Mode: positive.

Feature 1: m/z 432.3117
• 432.3148/76 (C26H42NO4+ (precursor))
• 294.2061/195
• 256.1542/229
• 161.1326/83 (C12H17+)
• 121.1017/71 (C9H13+)
• 119.0859/234 (C9H11+)
• 116.0710/1000 (C5H10NO2+)
• 107.0862/101 (C8H11+)
• 95.0861/181 (C7H11+)
• 81.0705/96 (C6H9+)
Assignment: Composition C26H42NO4+; not identified further. It comes off at 446 s.

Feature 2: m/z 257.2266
• 257.2265/1000 (C19H29+ (precursor))
• 201.1643/314 (C15H21+ loss of C4H8)
• 187.1486/143 (C14H19+ loss of C5H10)
• 175.1481/115 (C13H19+ loss of C6H10)
• 159.1171/111 (C12H15+ loss of C7H14)
• 147.1169/116 (C11H15+)
• 145.1010/145 (C11H13+)
• 135.1172/136 (C10H15+)
• 109.1017/115 (C8H13+)
• 95.0860/92 (C7H11+)
Assignment: Composition C19H29+; not identified further. It comes off at 429 s.

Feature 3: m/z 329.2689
• 311.2584/588 (C19H35O3+ loss of H2O)
• 237.2215/615 (C16H29O+ loss of C3H8O3)
• 219.2109/822 (C16H27+)
• 135.1170/844 (C10H15+)
• 121.1015/1000 (C9H13+)
• 107.0860/424 (C8H11+)
• 97.1017/434 (C7H13+)
• 95.0861/646 (C7H11+)
• 83.0861/505 (C6H11+)
• 81.0705/812 (C6H9+)
Assignment: Composition C19H37O4+; not identified further. Likely class: Glycerolipids. It comes off at 350 s.

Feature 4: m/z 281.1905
• 281.1904/1000 (C20H25O+ (precursor))
• 263.1786/242
• 253.1953/297 (C19H25+ loss of CO)
• 239.1441/116 (C17H19O+ loss of C3H6)
• 221.1325/229 (C17H17+ loss of C3H8O)
• 211.1491/101 (C16H19+ loss of C4H6O)
• 195.1179/96 (C15H15+ loss of C5H10O)
• 183.1172/102 (C14H15+ loss of C6H10O)
• 169.1016/108 (C13H13+)
• 81.0707/102 (C6H9+)
Assignment: Composition C20H25O+; not identified further. It comes off at 407 s.

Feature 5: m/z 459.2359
• 459.2357/1000 (C24H36NaO7+ (precursor))
• 399.2147/320 (C22H32NaO5+ loss of C2H4O2)
• 339.1941/113 (C20H28NaO3+)
• 317.1367/95 (C16H22NaO5+)
• 311.1989/32 (C19H28NaO2+)
• 245.1151/32 (C13H18NaO3+)
• 185.0943/34 (C11H14NaO+)
• 177.0887/99 (C9H14NaO2+)
• 135.1172/25 (C10H15+)
• 109.1017/50 (C8H13+)
Assignment: C24H36NaO7+; most likely C24H36O7 as [M+Na]+. No structure assigned. It comes off at 357 s.

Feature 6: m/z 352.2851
• 352.2845/167 (C21H38NO3+ (precursor))
• 195.1755/65 (C13H23O+)
• 177.1650/61 (C13H21+)
• 158.1177/1000 (C8H16NO2+)
• 140.1072/699 (C8H14NO+)
• 121.1020/91 (C9H13+)
• 112.1128/187 (C7H14N+)
• 95.0863/44 (C7H11+)
• 83.0862/240 (C6H11+)
• 80.9486/49
Assignment: Composition C21H38NO3+; not identified further. Likely class: Carboxylic acids and derivatives. It comes off at 462 s.

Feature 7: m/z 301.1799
• 301.1802/1000 (C19H25O3+ (precursor))
• 283.1695/743 (C19H23O2+ loss of H2O)
• 255.1744/407 (C18H23O+ loss of CH2O2)
• 227.1067/232 (C15H15O2+ loss of C4H10O)
• 213.0911/201 (C14H13O2+ loss of C5H12O)
• 173.1326/296 (C13H17+)
• 171.1168/269 (C13H15+)
• 131.0858/243 (C10H11+)
• 109.1016/265 (C8H13+)
• 105.0703/216 (C8H9+)
Assignment: Composition C19H25O3+; not identified further. It comes off at 341 s.

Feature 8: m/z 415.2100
• 415.2082/1000 (C22H32NaO6+ (precursor))
• 409.2072/43
• 383.1833/653 (C21H28NaO5+ loss of CH4O)
• 278.8947/40
• 270.2512/37
• 179.1298/30
• 119.0859/642 (C9H11+)
• 90.9779/52
• 80.9492/36
Assignment: C22H32NaO6+; most likely C22H32O6 as [M+Na]+. No structure assigned. It comes off at 375 s.
Structure candidates for C22H32O6 [M+Na]+, most likely first: COC1OC23CCC4(O)CC(=O)CCC14C2CCC1(C)C(C(=O)CO)CCC13 0.08; COC(=O)C1=CCCC2(C)OC2CCC(C)=CC2(OC)OCC3(C)OC32CC1 0.05; COC(=O)c1cc2c(c(O)c1O)C(C)CCC2C(C)CCCC(C)C(=O)OC (in silico) 0.03; something else 0.84

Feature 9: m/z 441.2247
• 441.2244/484 (C24H34NaO6+ (precursor))
• 432.4826/37
• 400.2171/42
• 381.2045/1000 (C22H30NaO4+ loss of C2H4O2)
• 321.1831/281 (C20H26NaO2+)
• 171.1173/50 (C13H15+)
• 157.1022/79 (C12H13+)
• 143.0868/55 (C11H11+)
• 109.1016/37
• 105.0704/40
Assignment: C24H34NaO6+; most likely C24H34O6 as [M+Na]+. No structure assigned. It comes off at 373 s.
Structure candidates for C24H34O6 [M+Na]+, most likely first: inflexarabdonin G, C=C1C(=O)C23CCC4C(C)(C)C(OC(C)=O)CC(O)C4(C)C2C(OC(C)=O)CC1C3 0.06; Melissoidesin o, C=C1C(=O)C23CC1CC(O)C2C1(C)CCC(OC(C)=O)C(C)(C)C1C(OC(C)=O)C3 0.05; C=C1C(=O)C23C(OC(C)=O)CC4C(C)(C)C(OC(C)=O)CCC4(C)C2CCC1C3O 0.04; something else 0.85

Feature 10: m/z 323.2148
• 323.2145/1000 (C20H32ClO+ (precursor))
• 159.1168/381 (C12H15+)
• 149.1328/347 (C11H17+)
• 147.1170/885 (C11H15+)
• 119.0858/410 (C9H11+)
• 109.1018/412 (C8H13+)
• 107.0860/454 (C8H11+)
• 105.0705/359 (C8H9+)
• 95.0861/408 (C7H11+)
• 81.0706/367 (C6H9+)
Assignment: Level 4: C20H32ClO+. It comes off at 415 s.

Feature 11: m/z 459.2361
• 459.2373/73 (C24H36NaO7+ (precursor))
• 399.2148/1000 (C22H32NaO5+ loss of C2H4O2)
• 381.2064/57 (C24H29O4+ loss of H7NaO3)
• 339.1937/747 (C20H28NaO3+)
• 321.1828/92 (C20H26NaO2+)
• 311.2320/20
• 311.1983/380 (C19H28NaO2+)
• 135.0061/25
• 107.0863/26
Assignment: C24H36NaO7+; most likely C24H36O7 as [M+Na]+. No structure assigned. Likely class: Prenol lipids. It comes off at 397 s.

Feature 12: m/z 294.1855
• 294.1854/1000 (C20H24NO+ (precursor))
• 266.1905/503 (C19H24N+ loss of CO)
• 226.1231/25
• 210.1278/30
• 208.1128/62 (C15H14N+ loss of C5H10O)
• 184.0759/48 (C12H10NO+)
• 159.0680/879 (C10H9NO+•)
• 158.0603/109 (C10H8NO+)
• 131.0732/184 (C9H9N+•)
• 130.0652/144 (C9H8N+)
Assignment: C20H24NO+; most likely C20H23NO as [M+H]+. No structure assigned. It comes off at 354 s.
Structure candidates for C20H23NO [M+H]+, most likely first: (5-ethenyl-2-bicyclo[2.2.2]octanyl)-quinolin-4-ylmethanol, C=CC1CC2CCC1CC2C(O)c1ccnc2ccccc12 0.30; something else 0.70

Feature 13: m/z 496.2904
• 317.2122/193 (C20H29O3+)
• 299.2007/1000 (C20H27O2+)
• 281.1902/291
• 271.2068/213 (C19H27O+)
• 257.1537/194 (C17H21O2+)
• 181.1228/675 (C11H17O2+)
• 163.1120/368 (C11H15O+)
• 145.1010/319 (C11H13+)
• 137.0965/323 (C9H13O+)
• 109.1017/195 (C8H13+)
Assignment: C26H42NO8+; most likely C26H38O8 as [M+NH4]+. No structure assigned. Likely class: Prenol lipids. It comes off at 405 s.

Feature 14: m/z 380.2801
• 303.2323/506
• 145.1014/521 (C11H13+)
• 135.0807/715 (C9H11O+)
• 131.0858/516 (C10H11+)
• 109.1017/1000 (C8H13+)
• 107.0861/743 (C8H11+)
• 105.0705/550 (C8H9+)
• 95.0862/752 (C7H11+)
• 93.0705/583 (C7H9+)
• 81.0706/729 (C6H9+)
Assignment: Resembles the [M+NH4]+ spectrum of a known compound (CC(=O)OCC(=CC(=O)O)CCC1C(C=O)=CCC2C(C)(C)CCCC12C, m/z 394.2588); the precursor differs by +H2 -O. So [M+NH4]+ of C22H34O4. The scaffold is a hypothesis. It comes off at 405 s.

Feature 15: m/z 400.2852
• 400.2850/367 (C25H38NO3+ (precursor))
• 264.1596/300 (C15H22NO3+)
• 208.1339/427 (C12H18NO2+)
• 192.1385/243 (C12H18NO+)
• 182.1177/827 (C10H16NO2+)
• 166.1230/321 (C10H16NO+)
• 154.1228/1000 (C9H16NO+)
• 152.0710/427 (C8H10NO2+)
• 109.1017/363 (C8H13+)
• 96.0449/475 (C5H6NO+)
Assignment: Composition C25H38NO3+; not identified further. It comes off at 360 s.

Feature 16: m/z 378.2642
• 301.2163/1000 (C20H29O2+ loss of C2H7NO2)
• 245.1538/621 (C16H21O2+)
• 233.1537/521 (C15H21O2+)
• 219.1381/346 (C14H19O2+)
• 177.0912/209 (C11H13O2+)
• 145.1012/245 (C11H13+)
• 133.1013/184 (C10H13+)
• 119.0858/181 (C9H11+)
• 105.0703/281 (C8H9+)
• 91.0548/131 (C7H7+)
Assignment: Composition C22H36NO4+; not identified further. It comes off at 430 s.

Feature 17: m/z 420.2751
• 239.1794/490 (C18H23+)
• 183.1171/705 (C14H15+)
• 169.1014/581 (C13H13+)
• 157.1013/1000 (C12H13+)
• 155.0855/593 (C12H11+)
• 145.1013/617 (C11H13+)
• 143.0857/566 (C11H11+)
• 131.0859/493 (C10H11+)
• 119.0859/733 (C9H11+)
• 105.0704/656 (C8H9+)
Assignment: C24H38NO5+; most likely C24H34O5 as [M+NH4]+. No structure assigned. It comes off at 423 s.

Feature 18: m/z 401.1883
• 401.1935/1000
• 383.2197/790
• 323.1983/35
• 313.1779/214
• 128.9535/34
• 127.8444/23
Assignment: Not annotated. It comes off at 356 s.

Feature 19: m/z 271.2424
• 271.2420/1000 (C20H31+ (precursor))
• 215.1795/254 (C16H23+ loss of C4H8)
• 161.1324/173 (C12H17+)
• 159.1170/195 (C12H15+)
• 147.1170/345 (C11H15+)
• 121.1015/239 (C9H13+)
• 119.0858/307 (C9H11+)
• 109.1015/174 (C8H13+)
• 107.0858/177 (C8H11+)
• 95.0861/178 (C7H11+)
Assignment: Composition C20H31+; not identified further. It comes off at 468 s.

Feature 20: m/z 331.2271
• 313.2738/570
• 299.2003/507
• 253.1947/355
• 135.1170/1000 (C10H15+)
• 109.1015/488 (C8H13+)
• 107.0859/495 (C8H11+)
• 95.0860/697 (C7H11+)
• 93.0705/542 (C7H9+)
• 85.1018/432 (C6H13+)
• 81.0705/866 (C6H9+)
Assignment: Composition C21H31O3+; not identified further. It comes off at 379 s.

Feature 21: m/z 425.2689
• 288.9230/92
• 220.9349/163
• 159.0809/116 (C11H11O+)
• 135.0807/122 (C9H11O+)
• 119.0860/100 (C9H11+)
• 109.1017/1000 (C8H13+)
• 95.0499/72 (C6H7O+)
• 93.0705/69 (C7H9+)
• 90.9773/178
• 81.0706/90 (C6H9+)
Assignment: C27H37O4+; most likely C27H36O4 as [M+H]+. No structure assigned. It comes off at 350 s.
Structure candidates for C27H36O4 [M+H]+, most likely first: Apo-10a(2)-fucoxanthinal, CC(C=CC=O)=CC=CC=C(C)C=CC=C(C)C(=O)CC12OC1(C)CC(O)CC2(C)C 0.40; CC(C=CC=O)=CC=CC=C(C)C=CC=C(C)C(=O)CC(=O)C1(C)CC(O)CC1(C)C (in silico) 0.05; something else 0.55

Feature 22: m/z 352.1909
• 352.1908/1000 (C22H26NO3+ (precursor))
• 324.1958/219 (C21H26NO2+ loss of CO)
• 283.1205/72 (C17H17NO3+•)
• 282.1126/121 (C17H16NO3+ loss of C5H10)
• 268.0971/41 (C16H14NO3+ loss of C6H12)
• 254.1172/35
• 242.0814/152 (C14H12NO3+)
• 217.0736/121 (C12H11NO3+•)
• 189.0783/33 (C11H11NO2+•)
• 188.0703/30 (C11H10NO2+)
Assignment: Composition C22H26NO3+; not identified further. It comes off at 353 s.

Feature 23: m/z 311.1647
• 311.1646/399 (C20H23O3+ (precursor))
• 255.1014/51
• 243.1015/80 (C15H15O3+ loss of C5H8)
• 243.0653/40
• 241.0860/43 (C15H13O3+ loss of C5H10)
• 228.0779/57
• 227.0705/1000 (C14H11O3+ loss of C6H12)
• 213.0548/166 (C13H9O3+ loss of C7H14)
• 199.0754/116 (C13H11O2+)
• 175.0392/80 (C10H7O3+)
Assignment: Composition C20H23O3+; not identified further. It comes off at 454 s.

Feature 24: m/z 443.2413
• 443.2397/38 (C24H36NaO6+ (precursor))
• 383.2198/807 (C22H32NaO4+ loss of C2H4O2)
• 355.2249/57 (C21H32NaO3+ loss of C3H4O3)
• 323.1985/1000 (C20H28NaO2+)
• 301.2163/21
• 295.2040/103 (C19H28NaO+)
• 283.2059/33
• 241.1588/21
• 203.1439/20
• 90.9774/78
Assignment: C24H36NaO6+; most likely C24H36O6 as [M+Na]+. No structure assigned. It comes off at 471 s.

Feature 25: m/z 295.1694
• 295.1695/1000 (C20H23O2+ (precursor))
• 277.1584/224
• 267.1744/262 (C19H23O+ loss of CO)
• 249.1641/238 (C19H21+ loss of CH2O2)
• 239.1799/153 (C18H23+ loss of C2O2)
• 207.1169/112 (C16H15+ loss of C4H8O2)
• 185.1326/224 (C14H17+)
• 157.1014/159 (C12H13+)
• 119.0859/143 (C9H11+)
• 90.9773/116
Assignment: Composition C20H23O2+; not identified further. It comes off at 343 s.

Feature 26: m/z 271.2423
• 271.2421/1000 (C20H31+ (precursor))
• 215.1794/208 (C16H23+ loss of C4H8)
• 201.1638/196 (C15H21+ loss of C5H10)
• 173.1325/221 (C13H17+ loss of C7H14)
• 161.1328/213 (C12H17+)
• 159.1169/177 (C12H15+)
• 149.1326/189 (C11H17+)
• 135.1170/188 (C10H15+)
• 109.1015/168 (C8H13+)
• 107.0860/176 (C8H11+)
Assignment: Composition C20H31+; not identified further. It comes off at 436 s.

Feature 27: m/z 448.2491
• 448.2486/1000 (C28H34NO4+ (precursor))
• 402.2438/30 (C27H32NO2+ loss of CH2O2)
• 312.1960/120 (C20H26NO2+)
• 295.1208/23 (C18H17NO3+•)
• 267.1267/14 (C17H17NO2+•)
• 266.1909/40 (C19H24N+)
• 226.1229/23 (C15H16NO+)
• 173.0835/20 (C11H11NO+•)
• 137.0598/106 (C8H9O2+)
• 91.0549/36 (C7H7+)
Assignment: The ion is best explained as C28H34NO4+. It comes off at 427 s.

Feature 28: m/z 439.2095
• 439.2088/905 (C24H32NaO6+ (precursor))
• 379.1883/1000 (C22H28NaO4+ loss of C2H4O2)
• 319.1672/929 (C20H24NaO2+)
• 309.6894/88
• 291.1719/254
• 171.0807/237 (C12H11O+)
• 143.0858/178 (C11H11+)
• 109.1018/222 (C8H13+)
• 105.0701/141 (C8H9+)
• 91.0545/76 (C7H7+)
Assignment: C24H32NaO6+; most likely C24H32O6 as [M+Na]+. No structure assigned. Likely class: Prenol lipids. It comes off at 406 s.
Structure candidates for C24H32O6 [M+Na]+, most likely first: C=C1C(=O)C2=CC1CC(OC(C)=O)C(=O)C1(C)CCCC(C)(C)C1CC2OC(C)=O 0.10; C=C1C(=O)OC2C3=CCC4C(C)(C)CCC(OC(C)=O)C4(C)C3CC(OC(C)=O)C12 0.06; C=C1C(=O)C23C(=O)CC4C(C)(C)CCCC4(COC(C)=O)C2CCC1C3OC(C)=O 0.06; CC(=O)OC1C(C)=CC2C(=O)C3(C=C(C)C(OC(C)=O)C13O)C(C)CC1C2C1(C)C (in silico) 0.03; something else 0.75

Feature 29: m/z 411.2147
• 411.2141/560 (C23H32NaO5+ (precursor))
• 351.1934/1000 (C21H28NaO3+ loss of C2H4O2)
• 157.1015/73 (C12H13+)
• 145.1016/57 (C11H13+)
• 131.0856/101 (C10H11+)
• 129.0699/60 (C10H9+)
• 119.0860/58 (C9H11+)
• 105.0702/63 (C8H9+)
• 93.0705/77 (C7H9+)
• 81.0704/60 (C6H9+)
Assignment: C23H32NaO5+; most likely C23H32O5 as [M+Na]+. No structure assigned. It comes off at 409 s.

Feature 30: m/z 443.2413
• 443.2406/648 (C24H36NaO6+ (precursor))
• 383.2197/1000 (C22H32NaO4+ loss of C2H4O2)
• 323.1992/144 (C20H28NaO2+)
• 294.3378/40
• 158.9646/43
• 139.1118/162 (C9H15O+)
• 119.0859/38
• 95.0860/47 (C7H11+)
• 93.0705/83 (C7H9+)
• 90.9773/175
Assignment: C24H36NaO6+; most likely C24H36O6 as [M+Na]+. No structure assigned. It comes off at 403 s.

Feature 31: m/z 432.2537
• 432.2538/1000 (C28H34NO3+ (precursor))
• 404.2570/46
• 296.2010/177 (C20H26NO+)
• 268.2060/111 (C19H26N+)
• 137.0599/123 (C8H9O2+)
• 135.0808/28 (C9H11O+)
• 119.0860/77 (C9H11+)
• 119.0498/21 (C8H7O+)
• 91.0549/46 (C7H7+)
• 90.9772/11
Assignment: Best formula C28H33NO3 as [M+H]+; not identified further. It comes off at 386 s.

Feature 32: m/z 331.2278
• 331.2279/495 (C21H31O3+ (precursor))
• 299.2022/1000 (C20H27O2+ loss of CH4O)
• 299.1658/495
• 281.1897/780
• 253.1956/548 (C19H25+ loss of C2H6O3)
• 183.1172/392 (C14H15+)
• 109.1016/845 (C8H13+)
• 105.0704/352 (C8H9+)
• 95.0862/362 (C7H11+)
• 81.0706/466 (C6H9+)
Assignment: Composition C21H31O3+; not identified further. It comes off at 407 s.

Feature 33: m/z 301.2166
• 301.2163/1000 (C20H29O2+ (precursor))
• 283.2061/489 (C20H27O+ loss of H2O)
• 259.1700/352 (C17H23O2+ loss of C3H6)
• 241.1589/561 (C17H21O+ loss of C3H8O)
• 215.1437/279 (C15H19O+ loss of C5H10O)
• 199.1118/253 (C14H15O+)
• 189.1275/646 (C13H17O+)
• 161.1322/234 (C12H17+)
• 113.0965/445 (C7H13O+)
• 95.0861/309 (C7H11+)
Assignment: Composition C20H29O2+; not identified further. It comes off at 470 s.

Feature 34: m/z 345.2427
• 285.2216/574 (C20H29O+ loss of C2H4O2)
• 267.2111/327 (C20H27+ loss of C2H6O3)
• 215.1793/248
• 163.1117/224 (C11H15O+)
• 161.1325/1000 (C12H17+)
• 147.1168/472 (C11H15+)
• 133.1013/364 (C10H13+)
• 121.1016/224 (C9H13+)
• 119.0858/479 (C9H11+)
• 105.0704/235 (C8H9+)
Assignment: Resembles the [M+H]+ spectrum of FA 20:5 ethyl ester (m/z 331.2632); the precursor differs by +O -H2. Likely C22H32O3, observed as [M+H]+. Treat the relationship as a lead only. It comes off at 458 s.

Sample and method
Source: Stachytarpheta cayennensis
MS platform: Q Exactive
Latitude and longitude as deposited: 21.64 N, 158.07 W
Material: plant
Method: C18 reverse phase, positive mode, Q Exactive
Extract: methanol-water (4:1)
Dataset: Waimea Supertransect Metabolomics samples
